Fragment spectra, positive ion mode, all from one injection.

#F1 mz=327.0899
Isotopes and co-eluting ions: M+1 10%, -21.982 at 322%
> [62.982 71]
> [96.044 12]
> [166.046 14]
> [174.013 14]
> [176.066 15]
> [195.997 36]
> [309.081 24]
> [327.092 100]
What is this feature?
Unknown. Retention 513 s. Collision energy 50.

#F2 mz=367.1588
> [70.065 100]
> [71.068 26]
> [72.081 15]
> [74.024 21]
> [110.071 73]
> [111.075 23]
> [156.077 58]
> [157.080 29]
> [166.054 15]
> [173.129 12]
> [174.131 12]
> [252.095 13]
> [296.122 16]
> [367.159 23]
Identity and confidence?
Ion C14H24N4NaO6+, likely [M+Na]+ of C14H24N4O6; structure open. Likely class: Polypeptides. This ion alone may not settle the call. Estimated probability 0.93. Retention 551 s. Collision energy 50.
Annotated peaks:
- 70.065 = C4H8N+
- 72.081 = C4H10N+
- 74.024 = C2H4NO2+
- 110.071 = C5H8N3+
- 156.077 = C6H10N3O2+
- 173.129 = C8H17N2O2+
- 252.095 = C9H15N3NaO4+
- 296.122 = C11H19N3NaO5+ (loss of C3H5NO)
- 367.159 = precursor

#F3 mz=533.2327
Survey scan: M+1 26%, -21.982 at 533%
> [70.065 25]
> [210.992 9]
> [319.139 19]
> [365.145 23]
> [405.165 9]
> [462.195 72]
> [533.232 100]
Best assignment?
Ion C22H34N6NaO8+, likely [M+Na]+ of C22H34N6O8; structure open. Likely class: Polypeptides. Estimated probability 0.95. Retention 601 s. Collision energy 50.
Structure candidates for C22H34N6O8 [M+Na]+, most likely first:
- CC(NC(=O)C1CCCN1C(=O)CNC(=O)C1CC(O)CN1C(=O)C1CCCN1C(=O)CN)C(=O)O 0.10
- something else 0.90
Annotated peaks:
- 70.065 = C4H8N+
- 365.145 = C16H21N4O6+
- 462.195 = C19H29N5NaO7+ (loss of C3H5NO)
- 533.232 = precursor

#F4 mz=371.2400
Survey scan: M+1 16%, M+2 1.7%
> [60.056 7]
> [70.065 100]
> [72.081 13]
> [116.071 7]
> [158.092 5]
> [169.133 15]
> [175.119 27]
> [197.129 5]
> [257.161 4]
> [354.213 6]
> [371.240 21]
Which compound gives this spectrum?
Composition C16H31N6O4+; not identified further. Likely class: Polypeptides. Estimated probability 1.00. Retention 596 s. Collision energy 50.
Annotated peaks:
- 70.065 = C4H8N+
- 72.081 = C4H10N+
- 116.071 = C5H10NO2+
- 158.092 = C6H12N3O2+
- 169.133 = C9H17N2O+
- 175.119 = C6H15N4O2+
- 197.129 = C10H17N2O2+
- 257.161 = C11H21N4O3+
- 354.213 = C16H28N5O4+ (loss of NH3)
- 371.240 = precursor

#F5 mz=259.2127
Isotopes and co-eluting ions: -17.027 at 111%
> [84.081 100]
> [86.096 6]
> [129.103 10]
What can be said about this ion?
Ion C12H27N4O2+, likely [M+H]+ of C12H26N4O2; structure open. Likely class: Carboxylic acids and derivatives. Estimated probability 0.96. Retention 647 s. Collision energy 50.
Structure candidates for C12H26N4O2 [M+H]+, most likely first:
- CC(C)CC(NC(=O)C(N)CCCCN)C(N)=O (in silico) 0.12
- something else 0.88
Annotated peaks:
- 84.081 = C5H10N+
- 86.096 = C5H12N+
- 129.103 = C6H13N2O+

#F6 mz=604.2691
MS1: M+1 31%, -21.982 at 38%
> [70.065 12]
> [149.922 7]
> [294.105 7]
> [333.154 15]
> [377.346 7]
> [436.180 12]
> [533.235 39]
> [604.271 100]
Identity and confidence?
Ion C25H39N7NaO9+, likely [M+Na]+ of C25H39N7O9; structure open. Likely class: Polypeptides. Estimated probability 0.95. Retention 526 s. Collision energy 50.
Annotated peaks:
- 70.065 = C4H8N+
- 294.105 = C8H16N5O7+
- 436.180 = C17H27N5NaO7+
- 533.235 = C24H33N6O8+ (loss of CH6NNaO)
- 604.271 = precursor

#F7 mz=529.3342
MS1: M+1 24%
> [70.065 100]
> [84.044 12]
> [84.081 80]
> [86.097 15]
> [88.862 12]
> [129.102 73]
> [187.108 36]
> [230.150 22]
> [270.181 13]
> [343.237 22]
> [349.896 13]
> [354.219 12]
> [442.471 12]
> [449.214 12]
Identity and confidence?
Ion C24H45N6O7+, likely [M+H]+ of C24H44N6O7; structure open. Likely class: Polypeptides. Estimated probability 0.97. Retention 673 s. Collision energy 50.
Annotated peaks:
- 70.065 = C4H8N+
- 84.044 = C4H6NO+
- 84.081 = C5H10N+
- 86.097 = C5H12N+
- 129.102 = C6H13N2O+
- 187.108 = C8H15N2O3+
- 230.150 = C10H20N3O3+
- 270.181 = C13H24N3O3+
- 343.237 = C21H31N2O2+

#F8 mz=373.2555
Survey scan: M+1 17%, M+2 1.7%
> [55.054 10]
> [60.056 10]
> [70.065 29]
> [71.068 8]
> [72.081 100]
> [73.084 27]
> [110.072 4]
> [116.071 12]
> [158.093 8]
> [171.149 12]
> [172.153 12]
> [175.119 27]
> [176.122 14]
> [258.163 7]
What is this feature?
Ion C16H33N6O4+, likely [M+H]+ of C16H32N6O4; structure open. Likely class: Polypeptides. Estimated probability 0.99. Retention 655 s. Collision energy 50.
Structure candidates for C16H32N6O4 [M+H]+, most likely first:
- Val-Val-Arg, CC(C)C(N)C(=O)NC(C(=O)NC(CCCN=C(N)N)C(=O)O)C(C)C 0.18
- something else 0.82
Annotated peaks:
- 55.054 = C4H7+
- 70.065 = C4H8N+
- 72.081 = C4H10N+
- 110.072 = C5H8N3+
- 116.071 = C5H10NO2+
- 158.093 = C6H12N3O2+
- 171.149 = C9H19N2O+
- 175.119 = C6H15N4O2+

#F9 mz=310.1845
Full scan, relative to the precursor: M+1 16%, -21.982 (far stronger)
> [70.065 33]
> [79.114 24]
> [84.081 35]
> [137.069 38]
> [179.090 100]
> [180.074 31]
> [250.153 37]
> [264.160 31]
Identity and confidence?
Ion C12H25N5NaO3+, likely [M+Na]+ of C12H25N5O3; structure open. Likely class: Carboxylic acids and derivatives. Estimated probability 0.92. Retention 639 s. Collision energy 50.
Annotated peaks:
- 70.065 = C4H8N+
- 84.081 = C5H10N+
- 137.069 = C5H10N2NaO+
- 179.090 = C6H12N4NaO+
- 180.074 = C6H11N3NaO2+
- 250.153 = C11H21N3NaO2+ (loss of CH4N2O)

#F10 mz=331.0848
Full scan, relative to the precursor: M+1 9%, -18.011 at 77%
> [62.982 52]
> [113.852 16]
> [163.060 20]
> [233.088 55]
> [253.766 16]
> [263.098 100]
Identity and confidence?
Not annotated. Retention 512 s. Collision energy 50.

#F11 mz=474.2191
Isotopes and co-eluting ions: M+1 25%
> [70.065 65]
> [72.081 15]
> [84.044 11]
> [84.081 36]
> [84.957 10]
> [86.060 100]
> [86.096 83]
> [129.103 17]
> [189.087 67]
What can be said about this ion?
Composition C19H32N5O9+; not identified further. Estimated probability 0.98. Retention 627 s. Collision energy 50.
Annotated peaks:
- 70.065 = C4H8N+
- 72.081 = C4H10N+
- 84.044 = C4H6NO+
- 84.081 = C5H10N+
- 86.060 = C4H8NO+
- 86.096 = C5H12N+
- 129.103 = C6H13N2O+
- 189.087 = C7H13N2O4+

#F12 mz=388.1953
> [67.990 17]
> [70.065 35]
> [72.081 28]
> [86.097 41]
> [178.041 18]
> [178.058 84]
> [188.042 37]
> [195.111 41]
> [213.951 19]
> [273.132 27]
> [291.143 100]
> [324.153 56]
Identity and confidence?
Ion C17H27N5NaO4+, likely [M+Na]+ of C17H27N5O4; structure open. Estimated probability 0.95. Retention 524 s. Collision energy 50.
Structure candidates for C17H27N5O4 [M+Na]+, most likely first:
- CCC(C)C(N)C(=O)NC(Cc1cnc[nH]1)C(=O)N1CCCC1C(=O)O 0.16
- CC(C)CC(N)C(=O)NC(Cc1cnc[nH]1)C(=O)N1CCCC1C(=O)O 0.06
- something else 0.78
Annotated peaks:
- 67.990 = C3O2+•
- 70.065 = C4H8N+
- 72.081 = C4H10N+
- 86.097 = C5H12N+
- 178.058 = C6H9N3NaO2+
- 195.111 = C8H16N2NaO2+
- 273.132 = C12H18N4NaO2+
- 291.143 = C12H20N4NaO3+ (loss of C5H7NO)

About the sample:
Source: Escherichia coli
MS platform: Thermo Orbitrap Exploris 240
Material: culture supernatant
Strain: clinical isolate
Treatment: untreated growth control
Time: 2 h
Run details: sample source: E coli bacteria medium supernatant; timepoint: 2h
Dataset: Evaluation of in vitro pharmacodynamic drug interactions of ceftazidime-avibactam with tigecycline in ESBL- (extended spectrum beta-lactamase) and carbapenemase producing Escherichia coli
